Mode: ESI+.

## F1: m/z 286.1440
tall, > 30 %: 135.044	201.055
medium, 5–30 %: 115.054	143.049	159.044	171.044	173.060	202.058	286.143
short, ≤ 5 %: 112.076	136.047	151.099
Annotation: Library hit: Piperine; C17H19NO3; [M+H]+; O=C(C=CC=Cc1ccc2c(c1)OCO2)N1CCCCC1. It comes off at 6.0 min.

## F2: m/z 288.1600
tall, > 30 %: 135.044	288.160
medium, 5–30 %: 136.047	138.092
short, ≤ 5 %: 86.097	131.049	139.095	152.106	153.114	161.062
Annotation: C17H21NO3, seen as [M+H]+. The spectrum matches Piperanine, O=C(C=CCCc1ccc2c(c1)OCO2)N1CCCCC1 (MSI level 2). It comes off at 5.9 min.

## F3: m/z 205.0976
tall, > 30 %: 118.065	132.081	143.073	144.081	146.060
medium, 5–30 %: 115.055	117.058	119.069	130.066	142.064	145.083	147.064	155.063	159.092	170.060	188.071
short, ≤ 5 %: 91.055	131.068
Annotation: Assigned ions: 146.060 C9H8NO+, 144.081 C10H10N+, 118.065 C8H8N+. Level 2: Tryptophan | C11H12N2O2 | [M+H]+ | NC(Cc1c[nH]c2ccccc12)C(=O)O. It comes off at 0.8 min.

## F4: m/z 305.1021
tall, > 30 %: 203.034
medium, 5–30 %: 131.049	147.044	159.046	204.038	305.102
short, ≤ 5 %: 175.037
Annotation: Fragments: 203.034 C11H7O4+, 147.044 C9H7O2+. Oxypeucedanin, C16H16O6, [M+H]+, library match (level 2). SMILES c1cc(=O)oc2cc3occc3c(OCC(O)C(C)(C)O)c12. It comes off at 4.5 min.

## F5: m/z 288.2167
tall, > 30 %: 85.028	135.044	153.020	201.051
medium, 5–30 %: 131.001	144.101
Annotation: Ion formula C15H30NO4+; adduct and structure open. Confidence 0.93. It comes off at 4.6 min.

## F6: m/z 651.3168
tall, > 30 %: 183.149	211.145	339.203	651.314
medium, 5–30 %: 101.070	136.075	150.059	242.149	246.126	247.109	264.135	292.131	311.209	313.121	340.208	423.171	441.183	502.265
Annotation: Assigned ions: 339.203 C16H27N4O4+, 211.145 C11H19N2O2+, 183.149 C10H19N2O+. Ion C30H47N6O8S+, likely [M+H]+ of C30H46N6O8S; structure open. Class: Polypeptides. Confidence 0.99. It comes off at 3.7 min.
Possible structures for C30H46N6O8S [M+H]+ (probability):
CCC(C)C(NC(=O)C1CCCN1)C(=O)NC(CCC(N)=O)C(=O)NC(Cc1ccc(O)cc1)C(=O)NC(CCSC)C(=O)O (in silico), p=7%
CSCCC(NC(=O)C(Cc1ccc(O)cc1)NC(=O)C(CCC(N)=O)NC(=O)C(CC(C)C)NC(=O)C1CCCN1)C(=O)O (in silico), p=4%
something else, p=89%

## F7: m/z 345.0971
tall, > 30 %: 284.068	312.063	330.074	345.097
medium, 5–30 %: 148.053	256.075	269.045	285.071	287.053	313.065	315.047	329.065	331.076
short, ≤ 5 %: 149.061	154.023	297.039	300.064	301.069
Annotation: Fragment formulas: 329.065 C17H13O7+, 297.039 C16H9O6+, 269.045 C15H9O5+. Ion C18H17O7+, likely [M+H]+ of C18H16O7; structure open. Class: Flavonoids. Confidence 1.00. It comes off at 5.5 min.
Possible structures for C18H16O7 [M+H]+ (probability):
Cirsilineol, COc1cc(-c2cc(=O)c3c(O)c(OC)c(OC)cc3o2)ccc1O, p=50%
Eupatorin, COc1ccc(-c2cc(=O)c3c(O)c(OC)c(OC)cc3o2)cc1O, p=31%
something else, p=19%

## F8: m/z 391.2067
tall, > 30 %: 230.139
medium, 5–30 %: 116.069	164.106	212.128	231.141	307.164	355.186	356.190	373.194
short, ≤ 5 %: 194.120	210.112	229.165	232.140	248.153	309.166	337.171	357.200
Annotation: Ion C17H31N2O8+, likely [M+H]+ of C17H30N2O8; structure open. Class: Carboxylic acids and derivatives. Confidence 0.92. It comes off at 1.2 min.
Possible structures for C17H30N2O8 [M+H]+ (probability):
CC(C)CC(NCC(=O)C(O)C(O)C(O)CO)C(=O)N1CCCC1C(=O)O (in silico), p=17%
CCC(C)C(NCC(=O)C(O)C(O)C(O)CO)C(=O)N1CCCC1C(=O)O (in silico), p=3%
something else, p=80%

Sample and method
Source given for the study: food metagenome
Acquired on: maXis
Study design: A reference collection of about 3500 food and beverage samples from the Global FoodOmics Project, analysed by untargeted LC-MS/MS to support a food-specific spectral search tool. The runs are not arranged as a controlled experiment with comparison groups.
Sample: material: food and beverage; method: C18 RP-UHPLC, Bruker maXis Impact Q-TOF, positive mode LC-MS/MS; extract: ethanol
Dataset: Global Foodomics dataset 3500
Tags: food
Accession: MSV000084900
